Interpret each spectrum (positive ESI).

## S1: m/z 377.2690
93.0700 (997, C7H9+), 99.0443 (752, C5H7O2+), 107.0855 (786, C8H11+), 109.1010 (769, C8H13+), 121.1014 (827, C9H13+), 123.0804 (726, C8H11O+), 125.0961 (667, C8H13O+), 127.1117 (915, C8H15O+), 149.0961 (999, C10H13O+), 377.2679 (781, C23H37O4+ (precursor))
Interpretation: Best ion formula, uncertain: C23H37O4+. This ion alone may not settle the call. Confidence 0.75. tR 4.8 min.

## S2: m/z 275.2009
91.0542 (127, C7H7+), 93.0698 (156, C7H9+), 105.0698 (299, C8H9+), 119.0857 (299, C9H11+), 133.1011 (322, C10H13+), 145.1011 (146, C11H13+), 147.1167 (222, C11H15+), 161.1325 (108, C12H17+), 257.1904 (142, C18H25O+), 275.2007 (999, C18H27O2+ (precursor))
Interpretation: The ion is C18H27O2+. Class: Fatty Acyls. Confidence 1.00. tR 5.0 min.

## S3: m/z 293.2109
79.0544 (445, C6H7+), 81.0701 (403, C6H9+), 93.0700 (414, C7H9+), 95.0492 (759, C6H7O+), 107.0492 (653, C7H7O+), 107.0855 (502, C8H11+), 125.0961 (424, C8H13O+), 149.0962 (927, C10H13O+), 275.2004 (999, C18H27O2+), 293.2114 (701, C18H29O3+ (precursor))
Interpretation: The ion is C18H29O3+. Confidence 1.00. tR 4.9 min.

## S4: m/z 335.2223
85.0649 (105, C5H9O+), 93.0700 (130, C7H9+), 95.0857 (110, C7H11+), 107.0856 (118, C8H11+), 109.0646 (103, C7H9O+), 119.0854 (104, C9H11+), 123.0804 (147, C8H11O+), 125.0962 (113, C8H13O+), 317.2108 (115, C20H29O3+), 335.2199 (999, C20H31O4+ (precursor))
Interpretation: The ion is C20H31O4+. Confidence 1.00. tR 4.9 min.

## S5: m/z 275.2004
79.0545 (139, C6H7+), 91.0543 (174, C7H7+), 105.0700 (265, C8H9+), 107.0491 (188, C7H7O+), 107.0856 (170, C8H11+), 119.0856 (257, C9H11+), 133.1012 (197, C10H13+), 147.1167 (209, C11H15+), 149.0960 (217, C10H13O+), 275.2007 (999, C18H27O2+ (precursor))
Interpretation: The ion is C18H27O2+. Class: Fatty Acyls. Confidence 1.00. tR 4.9 min.

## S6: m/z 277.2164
93.0700 (479, C7H9+), 95.0856 (412, C7H11+), 107.0855 (590, C8H11+), 121.1011 (668, C9H13+), 123.0804 (646, C8H11O+), 125.0961 (999, C8H13O+), 135.1168 (429, C10H15+), 149.1326 (639, C11H17+), 201.1637 (410, C15H21+), 277.2163 (809, C18H29O2+ (precursor))
Interpretation: The ion is C18H29O2+. Class: Prenol lipids. Confidence 1.00. tR 4.8 min.

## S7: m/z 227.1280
79.0544 (139, C6H7+), 81.0700 (135, C6H9+), 93.0700 (249, C7H9+), 95.0854 (297, C7H11+), 107.0855 (269, C8H11+), 121.1010 (182, C9H13+), 135.1168 (653, C10H15+), 145.1013 (362, C11H13+), 163.1118 (999, C11H15O+), 227.1278 (829, C12H19O4+ (precursor))
Interpretation: The ion is C12H19O4+. Confidence 1.00. tR 4.9 min.

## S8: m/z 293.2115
81.0701 (319, C6H9+), 93.0698 (350, C7H9+), 95.0492 (345, C6H7O+), 95.0855 (443, C7H11+), 125.0960 (377, C8H13O+), 149.0965 (298, C10H13O+), 151.1116 (647, C10H15O+), 155.1067 (301, C9H15O2+), 275.1995 (471, C18H27O2+), 293.2112 (999, C18H29O3+ (precursor))
Interpretation: The ion is C18H29O3+. Confidence 1.00. tR 5.0 min.

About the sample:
Study organism: Homo sapiens
MS platform: Q Exactive
Preparation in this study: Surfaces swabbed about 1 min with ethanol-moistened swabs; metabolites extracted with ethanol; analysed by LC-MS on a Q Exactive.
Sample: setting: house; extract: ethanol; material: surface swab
Project: Homechem LCMS data
Keywords: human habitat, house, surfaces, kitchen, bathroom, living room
